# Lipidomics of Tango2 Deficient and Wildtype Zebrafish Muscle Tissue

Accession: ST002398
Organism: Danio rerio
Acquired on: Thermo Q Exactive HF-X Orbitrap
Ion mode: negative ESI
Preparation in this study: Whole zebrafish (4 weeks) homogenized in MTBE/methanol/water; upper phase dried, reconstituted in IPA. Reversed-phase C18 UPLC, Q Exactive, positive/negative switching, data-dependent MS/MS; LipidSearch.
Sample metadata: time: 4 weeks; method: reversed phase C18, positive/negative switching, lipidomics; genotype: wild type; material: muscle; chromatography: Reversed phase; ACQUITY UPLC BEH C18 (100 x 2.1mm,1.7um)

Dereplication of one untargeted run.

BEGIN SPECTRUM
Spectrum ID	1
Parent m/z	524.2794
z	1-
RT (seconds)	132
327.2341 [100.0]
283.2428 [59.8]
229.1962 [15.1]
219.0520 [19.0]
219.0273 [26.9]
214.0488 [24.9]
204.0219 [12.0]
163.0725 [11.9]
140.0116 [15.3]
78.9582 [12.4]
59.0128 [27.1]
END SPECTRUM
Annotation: Fragment formulas: 327.2341 C22H31O2-, 214.0488 C5H13NO6P-. LPE 22:6, C27H44NO7P, [M-H]-; lysophosphatidylethanolamine by its class-specific fragments. Double-bond position and branching are not determined.

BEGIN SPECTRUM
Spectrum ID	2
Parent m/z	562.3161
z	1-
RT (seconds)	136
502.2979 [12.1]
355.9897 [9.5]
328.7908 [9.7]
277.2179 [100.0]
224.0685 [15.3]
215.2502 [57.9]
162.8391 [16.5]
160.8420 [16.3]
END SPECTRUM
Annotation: [M+HCOO]- of LPC 18:3, C26H48NO7P (rule-based lipid annotation). Double-bond position and branching are not determined.

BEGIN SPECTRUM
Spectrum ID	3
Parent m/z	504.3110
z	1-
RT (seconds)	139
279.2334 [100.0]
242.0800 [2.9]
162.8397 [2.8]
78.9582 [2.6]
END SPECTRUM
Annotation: Likely formula C25H48NO7P ([M-H]-, ion C25H47NO7P-). Class: Glycerophospholipids.
Structure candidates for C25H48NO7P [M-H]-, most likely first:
0.13 CCCCCC=CCC=CCCCCCCCC(=O)OCC(O)COP(=O)(O)OCCN(C)C (in silico)
0.13 CCCCCC=CCC=CCCCCCCCC(=O)OC(CO)COP(=O)(O)OCCN(C)C
0.74 other

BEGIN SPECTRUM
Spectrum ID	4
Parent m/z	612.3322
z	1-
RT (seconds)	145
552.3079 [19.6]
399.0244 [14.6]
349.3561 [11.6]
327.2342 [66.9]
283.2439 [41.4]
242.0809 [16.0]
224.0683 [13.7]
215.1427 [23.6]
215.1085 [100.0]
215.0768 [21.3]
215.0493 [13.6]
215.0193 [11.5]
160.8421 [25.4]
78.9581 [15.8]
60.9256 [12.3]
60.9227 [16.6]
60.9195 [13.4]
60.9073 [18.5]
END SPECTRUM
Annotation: Fragments: 327.2342 C22H31O2-, 283.2439 C21H31-, 215.1085 C14H15O2-. Lipid: LPC 22:6 (C30H50NO7P, [M+HCOO]-). The chain is known only by its carbons and double bonds.

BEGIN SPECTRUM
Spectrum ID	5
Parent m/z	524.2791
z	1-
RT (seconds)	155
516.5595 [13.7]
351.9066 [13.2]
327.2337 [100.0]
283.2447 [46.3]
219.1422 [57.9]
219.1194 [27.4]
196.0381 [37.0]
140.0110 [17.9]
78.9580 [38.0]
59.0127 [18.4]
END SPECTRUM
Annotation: Assigned ions: 327.2337 C22H31O2-, 283.2447 C21H31-, 196.0381 C5H11NO5P-. Level 3: LPE 22:6 | C27H44NO7P | [M-H]-.

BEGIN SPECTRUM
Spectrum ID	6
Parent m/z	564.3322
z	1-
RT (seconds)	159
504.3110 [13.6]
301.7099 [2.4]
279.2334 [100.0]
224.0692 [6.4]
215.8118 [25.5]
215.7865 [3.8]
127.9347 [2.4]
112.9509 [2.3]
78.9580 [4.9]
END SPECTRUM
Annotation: [M+HCOO]- of LPC 18:2, C26H50NO7P (rule-based lipid annotation). Double-bond position and branching are not determined.

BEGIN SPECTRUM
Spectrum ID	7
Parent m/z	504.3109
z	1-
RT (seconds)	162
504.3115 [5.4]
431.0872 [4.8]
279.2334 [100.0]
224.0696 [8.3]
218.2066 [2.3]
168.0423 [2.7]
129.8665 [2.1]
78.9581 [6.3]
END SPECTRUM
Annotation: Likely formula C25H48NO7P ([M-H]-, ion C25H47NO7P-). Class: Glycerophospholipids.
Structure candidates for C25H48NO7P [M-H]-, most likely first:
0.13 CCCCCC=CCC=CCCCCCCCC(=O)OCC(O)COP(=O)(O)OCCN(C)C (in silico)
0.13 CCCCCC=CCC=CCCCCCCCC(=O)OC(CO)COP(=O)(O)OCCN(C)C
0.74 other

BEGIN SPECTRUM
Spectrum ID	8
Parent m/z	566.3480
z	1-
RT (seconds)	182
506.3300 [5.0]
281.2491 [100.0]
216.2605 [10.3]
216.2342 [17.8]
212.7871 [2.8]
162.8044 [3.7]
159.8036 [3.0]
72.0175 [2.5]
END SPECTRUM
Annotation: Lipid: LPC 18:1 (C26H52NO7P, [M+HCOO]-).
